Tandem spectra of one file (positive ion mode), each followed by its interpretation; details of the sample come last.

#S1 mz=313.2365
(57.070,100)(C4H9+) (71.085,92)(C5H11+) (95.085,86)(C7H11+) (81.070,66)(C6H9+) (69.070,59)(C5H9+) (109.101,58)(C8H13+) (97.101,51)(C7H13+) (83.085,51)(C6H11+) (91.054,49)(C7H7+) (55.054,48)(C4H7+) (85.101,46)(C6H13+) (67.054,46)(C5H7+) (125.096,35) (294.243,32)
ID: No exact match. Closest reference: 9,10-Dihydroxystearic acid, CCCCCCCCC(O)C(O)CCCCCCCC(=O)O ([M+H-2H2O]+ 281.2475), shifted by +31.9898 (+O2). 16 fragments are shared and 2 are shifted. Ion formula C18H33O4+. Suggests two more oxygens. The formula is firmer than the structure. Observed at 12 s.

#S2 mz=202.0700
(202.070,100)(precursor) (86.096,51)(C5H12N+ (C3O5 lost)) (102.091,43)(C5H12NO+ (C3O4 lost)) (142.050,41)(C6H8NO3+ (C2H4O2 lost)) (81.033,27)(C5H5O+ (C3H7NO4 lost)) (114.055,22)(C5H8NO2+ (C3H4O3 lost)) (165.091,20) (124.039,16)(C6H6NO2+ (C2H6O3 lost)) (96.044,16)(C5H6NO+ (C3H6O4 lost)) (125.023,16)(C6H5O3+ (C2H7NO2 lost)) (62.060,16)(C2H8NO+ (C6H4O4 lost)) (160.060,15)(C6H10NO4+ (C2H2O lost)) (60.045,15)(C2H6NO+ (C6H6O4 lost)) (139.073,13)
ID: Tentative composition C8H12NO5+. Observed at 27 s.

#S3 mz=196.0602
(178.050,100)(C9H8NO3+ (H2O lost)) (136.039,91)(C7H6NO2+ (C2H4O2 lost)) (110.060,40) (137.059,22)(C8H9O2+ (CHNO2 lost)) (196.060,14)(precursor) (109.065,9)(C7H9O+ (C2HNO3 lost)) (81.070,8) (108.044,7)(C6H6NO+ (C3H4O3 lost)) (154.049,6)(C7H8NO3+ (C2H2O lost)) (178.084,6) (160.039,6) (165.088,6) (179.053,5) (132.044,5)(C8H6NO+ (CH2O2 + H2O lost))
ID: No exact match. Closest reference: DIBOA, O=C1C(O)Oc2ccccc2N1O ([M+H]+ 182.0448), shifted by +14.0157 (+CH2). 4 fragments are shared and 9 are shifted. Formula C9H9NO4, [M+H]+. The formula is firmer than the structure. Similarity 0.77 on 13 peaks. Observed at 74 s.

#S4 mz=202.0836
(165.091,100)(C10H13O2+ (NNa lost)) (62.060,84)(C2H8NO+ (C8H5NaO lost)) (183.101,63) (102.091,57) (102.055,40)(C4H8NO2+ (C6H5Na lost)) (137.096,36)(C9H13O+ (CNNaO lost)) (79.054,36)(C6H7+ (C4H6NNaO2 lost)) (93.070,35)(C7H9+ (C3H4NNaO2 lost)) (118.086,35) (119.085,35)(C9H11+ (CH2NNaO2 lost)) (147.080,32)(C10H11O+ (H2NNaO lost)) (81.070,30)(C6H9+ (C4H4NNaO2 lost)) (95.085,28)(C7H11+ (C3H2NNaO2 lost)) (85.028,28)(C4H5O2+ (C6H8NNa lost))
ID: Composition C10H13NNaO2+; not identified further. This ion alone may not settle the call. Observed at 96 s.

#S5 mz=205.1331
(188.107,100)(C12H14NO+ (NH3 lost)) (205.134,52)(precursor) (188.034,13) (189.110,8) (160.075,6)(C10H10NO+ (C2H7N lost)) (188.071,5) (136.112,4)(C9H14N+ (C3H3NO lost))
ID: Composition C12H17N2O+; not identified further. Observed at 152 s.

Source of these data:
Organism: Alternaria
Acquired on: Q Exactive
Preparation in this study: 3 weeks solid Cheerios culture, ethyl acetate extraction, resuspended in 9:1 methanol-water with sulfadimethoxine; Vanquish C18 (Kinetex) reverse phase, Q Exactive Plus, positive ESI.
Sample metadata: material: fungal culture extract; extract: ethyl acetate; method: C18 reverse phase, positive ESI, Q Exactive; time: 3 weeks
Data set: Chemical and Genetic Fungal Diversity
Keywords: LCMS, ALTERNARIA
